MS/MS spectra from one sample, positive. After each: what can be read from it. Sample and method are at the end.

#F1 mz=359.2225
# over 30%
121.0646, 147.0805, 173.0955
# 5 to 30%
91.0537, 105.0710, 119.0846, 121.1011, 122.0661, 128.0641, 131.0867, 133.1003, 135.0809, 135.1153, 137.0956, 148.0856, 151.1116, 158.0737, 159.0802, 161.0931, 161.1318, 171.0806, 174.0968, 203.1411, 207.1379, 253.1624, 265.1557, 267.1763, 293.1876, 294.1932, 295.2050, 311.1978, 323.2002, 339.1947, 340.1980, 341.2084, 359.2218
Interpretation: Likely formula C22H30O4 ([M+H]+, ion C22H31O4+). Elutes at 3.0 min.
Annotated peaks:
  359.2218 = precursor
  323.2002 = C22H27O2+ (2 H2O lost)
  295.2050 = C21H27O+ (CH2O2 + H2O lost)
  207.1379 = C13H19O2+ (C9H12O2 lost)
  173.0955 = C12H13O+ (C10H18O3 lost)
  171.0806 = C12H11O+ (C10H20O3 lost)
  161.1318 = C12H17+ (C10H14O4 lost)
  159.0802 = C11H11O+
  151.1116 = C10H15O+
  147.0805 = C10H11O+
  137.0956 = C9H13O+
  135.0809 = C9H11O+
  133.1003 = C10H13+
  121.1011 = C9H13+
  121.0646 = C8H9O+
  119.0846 = C9H11+
  91.0537 = C7H7+
Ranked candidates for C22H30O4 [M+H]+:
  8% CC1CC2C3CCC4=CC(=O)C=CC4(C)C3CCC2(C)C1C(=O)C(O)O
  7% CC1CC2C3CCC4=CC(=O)C=CC4(C)C3CCC2(C)C1(O)C(=O)CO
  85% something else

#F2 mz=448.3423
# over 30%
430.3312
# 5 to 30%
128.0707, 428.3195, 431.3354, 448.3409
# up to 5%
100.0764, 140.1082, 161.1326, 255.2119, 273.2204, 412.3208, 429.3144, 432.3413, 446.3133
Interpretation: Ion formula C27H46NO4+; adduct and structure open. Elutes at 2.9 min.
Annotated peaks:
  448.3409 = precursor
  430.3312 = C27H44NO3+ (H2O lost)
  128.0707 = C6H10NO2+

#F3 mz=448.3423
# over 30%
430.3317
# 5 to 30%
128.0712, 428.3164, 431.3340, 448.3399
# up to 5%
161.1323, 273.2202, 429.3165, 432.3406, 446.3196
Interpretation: Ion formula C27H46NO4+; adduct and structure open. Elutes at 2.9 min.
Annotated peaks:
  448.3399 = precursor
  430.3317 = C27H44NO3+ (H2O lost)
  128.0712 = C6H10NO2+

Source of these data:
Sample origin: Homo sapiens
Acquired on: maXis
Material: feces (swab extract)
Extract: 90% ethanol-water
Project: AMG Veg 500 09222016
Keywords: fecal, American Gut, plant eaters
